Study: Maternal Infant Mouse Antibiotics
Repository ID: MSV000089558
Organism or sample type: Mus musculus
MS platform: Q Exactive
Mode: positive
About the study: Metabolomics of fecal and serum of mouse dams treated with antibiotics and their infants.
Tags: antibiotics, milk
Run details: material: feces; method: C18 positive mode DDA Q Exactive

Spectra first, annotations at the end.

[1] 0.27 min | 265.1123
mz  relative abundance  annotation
81.0450  30
84.0810  35
98.9755  79
116.0708  38
122.0715  1000  C6H8N3+ (C6H9NOS lost)
123.0748  60
137.1076  22
144.0480  248  C6H10NOS+ (C6H7N3 lost)
144.9811  55
158.9968  87
162.9916  26
177.0072  26
200.9733  87
201.9740  22
218.9840  200
219.9850  51
220.9812  36
248.1132  35
[2] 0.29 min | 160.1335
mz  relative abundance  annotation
55.0548  95  C4H7+ (C4H11NO2 lost)
56.0501  22  C3H6N+ (C5H12O2 lost)
60.0813  272  C3H10N+ (C5H8O2 lost)
83.0494  29  C5H7O+ (C3H11NO lost)
84.0446  225  C4H6NO+ (C4H12O lost)
96.0809  19  C6H10N+ (C2H8O2 lost)
98.0602  42  C5H8NO+ (C3H10O lost)
101.0599  366  C5H9O2+ (C3H9N lost)
102.0632  26
113.9639  41
114.0915  35  C6H12NO+ (C2H6O lost)
114.1279  18  C7H16N+ (CH2O2 lost)
116.0708  176  C5H10NO2+ (C3H8 lost)
130.0501  87
133.0348  114
142.0865  62
145.0497  23
160.1335  1000  precursor
[3] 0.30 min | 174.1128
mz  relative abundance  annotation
60.0562  419
70.0655  950  C4H8N+ (C4H8O3 lost)
87.0443  270  C4H7O2+ (C4H9NO lost)
98.0602  226  C5H8NO+ (C3H8O2 lost)
101.0599  158  C5H9O2+ (C3H7NO lost)
110.0966  172  C7H12N+ (CH2O2 + H2O lost)
112.0759  298  C6H10NO+ (C2H6O2 lost)
114.0552  636  C5H8NO2+ (C3H8O lost)
116.0708  676  C5H10NO2+ (C3H6O lost)
128.0708  413  C6H10NO2+ (C2H6O lost)
128.1072  1000  C7H14NO+ (CH2O2 lost)
130.0501  158  C5H8NO3+ (C3H8 lost)
130.0977  150
156.0658  163
156.1022  592  C8H14NO2+ (H2O lost)
158.0815  211  C7H12NO3+ (CH4 lost)
159.0767  166
174.1128  973  precursor
[4] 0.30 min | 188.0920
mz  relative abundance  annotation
70.0655  377  C4H8N+ (C4H6O4 lost)
72.0812  614  C4H10N+ (C4H4O4 lost)
84.0447  498  C4H6NO+ (C4H8O3 lost)
84.0810  733  C5H10N+ (C3H4O4 lost)
95.0605  163
100.0758  399  C5H10NO+ (C3H4O3 lost)
111.0443  217  C6H7O2+ (C2H7NO2 lost)
112.0759  167  C6H10NO+ (C2H4O3 lost)
114.0916  296  C6H12NO+ (C2H2O3 lost)
126.0552  320  C6H8NO2+ (C2H6O2 lost)
126.0916  1000  C7H12NO+ (CH2O3 lost)
128.0708  444  C6H10NO2+ (C2H4O2 lost)
130.0501  560  C5H8NO3+ (C3H6O lost)
130.0865  283  C6H12NO2+ (C2H2O2 lost)
142.0865  247  C7H12NO2+ (CH2O2 lost)
144.1021  162  C7H14NO2+ (CO2 lost)
170.0815  255  C8H12NO3+ (H2O lost)
188.0919  177  precursor
[5] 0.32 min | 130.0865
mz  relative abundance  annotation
56.0501  25
70.0656  511  C4H8N+ (C2H4O2 lost)
71.0495  47  C4H7O+ (C2H5NO lost)
71.0689  25
72.0448  39
72.0812  116  C4H10N+ (C2H2O2 lost)
74.0240  23
84.0447  1000  C4H6NO+ (C2H6O lost)
84.0810  598  C5H10N+ (CH2O2 lost)
85.0480  45
85.0844  34
86.0967  203  C5H12N+ (CO2 lost)
98.0715  41
102.0221  28
112.0871  53
112.1122  26
114.0916  318
130.0866  343  precursor
[6] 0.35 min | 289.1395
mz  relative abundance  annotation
70.0655  431  C4H8N+
72.0811  326  C4H10N+
84.0447  291  C4H6NO+
84.0810  430  C5H10N+
86.0967  525  C5H12N+
100.0759  262  C5H10NO+ (C7H11NO5 lost)
102.0551  666  C4H8NO2+ (C8H13NO4 lost)
116.0708  554  C5H10NO2+ (C7H11NO4 lost)
129.0660  210  C5H9N2O2+ (C7H12O4 lost)
130.0866  165  C6H12NO2+ (C6H9NO4 lost)
132.1021  160  C6H14NO2+ (C6H7NO4 lost)
144.0658  257  C6H10NO3+ (C6H11NO3 lost)
159.0280  627
169.0974  179  C8H13N2O2+ (C4H8O4 lost)
173.1288  219  C8H17N2O2+ (C4H4O4 lost)
175.1192  251
271.1290  185  C12H19N2O5+ (H2O lost)
289.1395  1000  precursor
[7] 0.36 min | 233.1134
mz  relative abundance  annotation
72.0812  140  C4H10N+ (C5H7NO5 lost)
74.0604  234  C3H8NO+ (C6H9NO4 lost)
84.0446  102  C4H6NO+ (C5H11NO4 lost)
84.9600  102
86.0967  993  C5H12N+ (C4H5NO5 lost)
90.0551  654  C3H8NO2+ (C6H9NO3 lost)
95.0605  177  C5H7N2+ (C4H10O5 lost)
102.0551  400  C4H8NO2+ (C5H9NO3 lost)
116.0708  1000  C5H10NO2+ (C4H7NO3 lost)
144.0658  446  C6H10NO3+ (C3H7NO2 lost)
156.0658  197  C7H10NO3+ (C2H7NO2 lost)
162.1028  290
173.0923  165  C7H13N2O3+ (C2H4O2 lost)
174.0764  524  C7H12NO4+ (C2H5NO lost)
215.1030  198  C9H15N2O4+ (H2O lost)
216.0548  119
216.0869  130  C9H14NO5+ (NH3 lost)
233.1134  155  precursor
[8] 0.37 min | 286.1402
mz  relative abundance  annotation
70.0655  1000  C4H8N+
72.0811  269  C4H10N+
84.0810  329  C5H10N+
86.0966  156  C5H12N+
89.0422  183
100.0759  332  C5H10NO+ (C7H10N2O4 lost)
116.0708  605  C5H10NO2+ (C7H10N2O3 lost)
129.1026  300  C6H13N2O+ (C6H7NO4 lost)
143.0819  199  C6H11N2O2+ (C6H9NO3 lost)
166.0503  180  C8H8NO3+ (C4H12N2O2 lost)
169.1337  195  C9H17N2O+ (C3H3NO4 lost)
171.1133  150  C8H15N2O2+ (C4H5NO3 lost)
171.1496  283  C9H19N2O+ (C3HNO4 lost)
174.9918  149
187.1080  535  C8H15N2O3+ (C4H5NO2 lost)
199.1078  209  C9H15N2O3+ (C3H5NO2 lost)
211.1079  178  C10H15N2O3+ (C2H5NO2 lost)
269.1140  229  C12H17N2O5+ (NH3 lost)
[9] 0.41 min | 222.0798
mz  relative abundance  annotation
58.0657  163  C3H8N+ (C5H8O4S lost)
61.0112  107  C2H5S+ (C6H11NO4 lost)
70.0655  116  C4H8N+ (C4H8O4S lost)
88.0395  120  C3H6NO2+ (C5H10O2S lost)
101.0600  92  C5H9O2+ (C3H7NO2S lost)
119.0494  190  C8H7O+ (H9NO3S lost)
128.0708  1000  C6H10NO2+ (C2H6O2S lost)
133.0320  289  C5H9O2S+ (C3H7NO2 lost)
145.0498  184  C6H9O4+ (C2H7NS lost)
153.1390  97
160.0396  253
162.0547  124
165.0548  104
176.0743  590  C7H14NO2S+ (CH2O2 lost)
178.1229  157
188.0345  109
206.0451  264
222.0798  86  precursor
[10] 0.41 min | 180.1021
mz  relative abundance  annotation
95.0606  18
105.0337  16  C7H5O+ (C3H9NO lost)
111.9686  24
112.0872  9
112.9670  7
119.0494  8  C8H7O+ (C2H7NO lost)
121.0650  31  C8H9O+ (C2H5NO lost)
123.0442  13  C7H7O2+ (C3H7N lost)
133.0525  7
134.0966  7  C9H12N+ (CH2O2 lost)
136.0760  35  C8H10NO+ (C2H4O lost)
139.9636  6
147.0444  7
150.0553  160  C8H8NO2+ (C2H6 lost)
154.0726  9
162.0916  15  C10H12NO+ (H2O lost)
165.0549  14
180.1022  1000  precursor
[11] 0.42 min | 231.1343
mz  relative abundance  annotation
70.0655  239  C4H8N+ (C6H11NO4 lost)
72.0812  283  C4H10N+ (C6H9NO4 lost)
84.0810  182  C5H10N+ (C5H9NO4 lost)
86.0603  242  C4H8NO+ (C6H11NO3 lost)
86.0966  141  C5H12N+ (C5H7NO4 lost)
88.0759  196  C4H10NO+ (C6H9NO3 lost)
100.0759  161  C5H10NO+ (C5H9NO3 lost)
112.0759  152  C6H10NO+ (C4H9NO3 lost)
116.0709  167  C5H10NO2+ (C5H9NO2 lost)
128.0708  184  C6H10NO2+ (C4H9NO2 lost)
128.1072  270  C7H14NO+ (C3H5NO3 lost)
140.0706  141  C7H10NO2+ (C3H9NO2 lost)
144.1022  216  C7H14NO2+ (C3H5NO2 lost)
171.1131  335  C8H15N2O2+ (C2H4O2 lost)
186.0769  145  C8H12NO4+ (C2H7N lost)
189.1236  449  C8H17N2O3+ (C2H2O lost)
213.1237  1000  C10H17N2O3+ (H2O lost)
231.1342  300  precursor
[12] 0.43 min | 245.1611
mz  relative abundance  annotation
70.0656  683  C4H8N+ (C6H13N3O3 lost)
72.0812  166  C4H10N+ (C6H11N3O3 lost)
74.0968  175  C4H12N+ (C6H9N3O3 lost)
84.0810  158  C5H10N+ (C5H11N3O3 lost)
100.0759  180  C5H10NO+ (C5H11N3O2 lost)
112.1124  98  C7H14N+ (C3H7N3O3 lost)
115.0867  137  C5H11N2O+ (C5H10N2O2 lost)
116.0709  295  C5H10NO2+ (C5H11N3O lost)
124.0760  153  C7H10NO+ (C3H11N3O2 lost)
158.0927  246  C6H12N3O2+ (C4H9NO lost)
162.0552  94
163.0587  175
175.1193  198  C6H15N4O2+ (C4H6O lost)
183.1131  426  C9H15N2O2+ (CH6N2O lost)
185.1288  118  C9H17N2O2+ (CH4N2O lost)
186.1127  201  C9H16NO3+ (CH5N3 lost)
228.1341  159  C10H18N3O3+ (NH3 lost)
245.1613  1000  precursor

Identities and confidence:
1 (265.1123): The ion is C12H17N4OS+. Likely class: Diazines.
2 (160.1335): The ion is C8H18NO2+.
3 (174.1128): Likely formula C8H15NO3 ([M+H]+, ion C8H16NO3+).
4 (188.0920): Likely formula C8H13NO4 ([M+H]+, ion C8H14NO4+).
5 (130.0865): The ion is C6H12NO2+.
6 (289.1395): Likely formula C12H20N2O6 ([M+H]+, ion C12H21N2O6+). Likely class: Carboxylic acids and derivatives.
7 (233.1134): Likely formula C9H16N2O5 ([M+H]+, ion C9H17N2O5+). Likely class: Carboxylic acids and derivatives.
8 (286.1402): Likely formula C12H19N3O5 ([M+H]+, ion C12H20N3O5+).
Chance of each structure for C12H19N3O5 [M+H]+: CC(=O)NCC(=O)NC(C)C(=O)N1CCCC1C(=O)O, p=0.13 | none of these, p=0.87
9 (222.0798): Likely formula C8H15NO4S ([M+H]+, ion C8H16NO4S+). Likely class: Carboxylic acids and derivatives.
10 (180.1021): The ion is C10H14NO2+.
11 (231.1343): The ion is C10H19N2O4+.
12 (245.1611): Likely formula C10H20N4O3 ([M+H]+, ion C10H21N4O3+).
